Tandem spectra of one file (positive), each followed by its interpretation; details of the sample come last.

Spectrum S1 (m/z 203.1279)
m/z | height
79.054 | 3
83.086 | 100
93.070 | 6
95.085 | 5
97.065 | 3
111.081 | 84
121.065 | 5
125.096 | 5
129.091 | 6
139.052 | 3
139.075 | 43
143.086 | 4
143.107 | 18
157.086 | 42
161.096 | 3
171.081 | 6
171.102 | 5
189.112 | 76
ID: C10H19O4+; most likely C10H18O4 as [M+H]+. No structure assigned. Class: Fatty Acyls. RT 8.2 min.
Structure candidates for C10H18O4 [M+H]+, most likely first: 8-ethoxy-8-oxooctanoic acid, CCOC(=O)CCCCCCC(=O)O, p=18%; Dimethyl suberate, COC(=O)CCCCCCC(=O)OC, p=13%; Sebacic acid, O=C(O)CCCCCCCCC(=O)O, p=9%; COC(=O)CCCCCCCC(=O)O, p=8%; not listed, p=52%
Peaks: 189.112: C9H17O4+ (loss of CH2); 171.102: C9H15O3+ (loss of CH4O); 157.086: C8H13O3+ (loss of C2H6O); 143.107: C8H15O2+ (loss of C2H4O2); 139.075: C8H11O2+ (loss of C2H8O2); 129.091: C7H13O2+ (loss of C3H6O2); 125.096: C8H13O+ (loss of C2H6O3); 121.065: C8H9O+ (loss of C2H10O3); 111.081: C7H11O+ (loss of C3H8O3); 95.085: C7H11+; 93.070: C7H9+; 83.086: C6H11+

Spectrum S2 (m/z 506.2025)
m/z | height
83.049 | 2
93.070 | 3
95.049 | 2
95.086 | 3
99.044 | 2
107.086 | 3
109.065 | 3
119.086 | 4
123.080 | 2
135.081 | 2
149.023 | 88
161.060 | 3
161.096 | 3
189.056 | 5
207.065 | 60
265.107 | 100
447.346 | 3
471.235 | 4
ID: C25H32NO10+; most likely C25H28O10 as [M+NH4]+. No structure assigned. RT 8.3 min.
Structure candidates for C25H28O10 [M+NH4]+, most likely first: CC(O)COC(=O)c1ccc(C(=O)OCC(C)OC(=O)c2ccc(C(=O)OCC(C)O)cc2)cc1, p=6%; CC(O)COC(=O)c1ccccc1C(=O)OCC(C)OC(=O)c1ccccc1C(=O)OCC(C)O (in silico), p=4%; not listed, p=90%
Peaks: 265.107: C14H17O5+; 207.065: C11H11O4+; 189.056: C11H9O3+; 149.023: C8H5O3+; 119.086: C9H11+

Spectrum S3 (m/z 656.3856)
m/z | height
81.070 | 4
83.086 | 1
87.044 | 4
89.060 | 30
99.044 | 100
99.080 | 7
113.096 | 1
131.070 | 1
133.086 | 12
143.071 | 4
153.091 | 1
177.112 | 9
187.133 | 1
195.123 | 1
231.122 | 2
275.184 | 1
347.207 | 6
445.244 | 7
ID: C30H58NO14+; most likely C30H54O14 as [M+NH4]+. No structure assigned. RT 8.3 min.
Peaks: 347.207: C17H31O7+; 177.112: C8H17O4+; 143.071: C7H11O3+; 133.086: C6H13O3+; 99.080: C6H11O+; 99.044: C5H7O2+; 89.060: C4H9O2+

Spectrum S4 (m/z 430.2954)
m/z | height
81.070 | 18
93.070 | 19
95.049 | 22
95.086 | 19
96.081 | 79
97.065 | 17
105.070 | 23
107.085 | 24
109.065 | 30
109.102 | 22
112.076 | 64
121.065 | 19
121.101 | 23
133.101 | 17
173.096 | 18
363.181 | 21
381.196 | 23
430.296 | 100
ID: Ion formula C26H40NO4+; adduct and structure open. RT 8.2 min.
Peaks: 430.296: C26H40NO4+ precursor; 173.096: C12H13O+; 133.101: C10H13+; 121.101: C9H13+; 121.065: C8H9O+; 112.076: C6H10NO+; 109.102: C8H13+; 109.065: C7H9O+; 107.085: C8H11+; 105.070: C8H9+; 97.065: C6H9O+; 96.081: C6H10N+; 95.086: C7H11+; 95.049: C6H7O+; 93.070: C7H9+; 81.070: C6H9+

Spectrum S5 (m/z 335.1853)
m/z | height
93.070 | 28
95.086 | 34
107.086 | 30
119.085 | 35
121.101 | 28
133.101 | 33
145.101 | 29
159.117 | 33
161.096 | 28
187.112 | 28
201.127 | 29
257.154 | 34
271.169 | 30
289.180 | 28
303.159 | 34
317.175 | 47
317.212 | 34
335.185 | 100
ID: Ion formula C19H27O5+; adduct and structure open. RT 8.3 min.
Peaks: 335.185: C19H27O5+ precursor; 317.175: C19H25O4+ (loss of H2O); 303.159: C18H23O4+ (loss of CH4O); 289.180: C18H25O3+ (loss of CH2O2); 271.169: C18H23O2+ (loss of CH2O2 + H2O); 257.154: C17H21O2+ (loss of C2H6O3); 201.127: C14H17O+; 187.112: C13H15O+; 161.096: C11H13O+; 159.117: C12H15+; 145.101: C11H13+; 133.101: C10H13+; 121.101: C9H13+; 119.085: C9H11+; 107.086: C8H11+; 95.086: C7H11+; 93.070: C7H9+

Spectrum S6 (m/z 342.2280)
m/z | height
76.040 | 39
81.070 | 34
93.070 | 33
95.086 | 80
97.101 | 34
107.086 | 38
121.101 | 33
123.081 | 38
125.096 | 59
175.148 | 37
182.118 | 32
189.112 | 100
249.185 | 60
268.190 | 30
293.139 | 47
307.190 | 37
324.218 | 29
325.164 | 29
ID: Ion formula C18H32NO5+; adduct and structure open. RT 8.2 min.
Peaks: 324.218: C18H30NO4+ (loss of H2O); 307.190: C18H27O4+ (loss of H2O + NH3); 268.190: C15H26NO3+ (loss of C3H6O2); 249.185: C16H25O2+ (loss of C2H7NO3); 189.112: C9H17O4+; 182.118: C10H16NO2+; 175.148: C13H19+; 125.096: C8H13O+; 123.081: C8H11O+; 121.101: C9H13+; 107.086: C8H11+; 97.101: C7H13+; 95.086: C7H11+; 93.070: C7H9+; 81.070: C6H9+; 76.040: C2H6NO2+

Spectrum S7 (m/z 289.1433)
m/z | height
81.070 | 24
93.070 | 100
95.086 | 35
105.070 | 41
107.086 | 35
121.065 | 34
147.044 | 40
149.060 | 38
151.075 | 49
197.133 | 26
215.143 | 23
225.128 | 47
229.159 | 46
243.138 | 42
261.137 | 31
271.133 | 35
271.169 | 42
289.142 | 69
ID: Unknown. RT 8.2 min.

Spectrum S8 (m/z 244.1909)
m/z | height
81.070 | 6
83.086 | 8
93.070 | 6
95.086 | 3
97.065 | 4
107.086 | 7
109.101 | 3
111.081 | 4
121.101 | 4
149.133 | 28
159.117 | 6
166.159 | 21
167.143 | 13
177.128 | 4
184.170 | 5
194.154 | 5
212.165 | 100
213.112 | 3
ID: C13H26NO3+; most likely C13H25NO3 as [M+H]+. No structure assigned. Class: Fatty Acyls. RT 8.3 min.
Peaks: 212.165: C12H22NO2+ (loss of CH4O); 194.154: C12H20NO+ (loss of CH6O2); 184.170: C11H22NO+ (loss of C2H4O2); 167.143: C11H19O+ (loss of C2H7NO2); 166.159: C11H20N+ (loss of C2H6O3); 159.117: C12H15+ (loss of CH11NO3); 149.133: C11H17+ (loss of C2H9NO3); 121.101: C9H13+; 107.086: C8H11+; 93.070: C7H9+; 83.086: C6H11+; 81.070: C6H9+

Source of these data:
Organism listed for the study: Coral reef
Sample metadata: setting: coral reef, Mo'orea (mesocosm incubation); material: seawater exudate (dissolved organic matter)
Project: IIN - Coral Reef Metabolites Moorea
Tags: GNPS, iin, coral reef, Moorea
MassIVE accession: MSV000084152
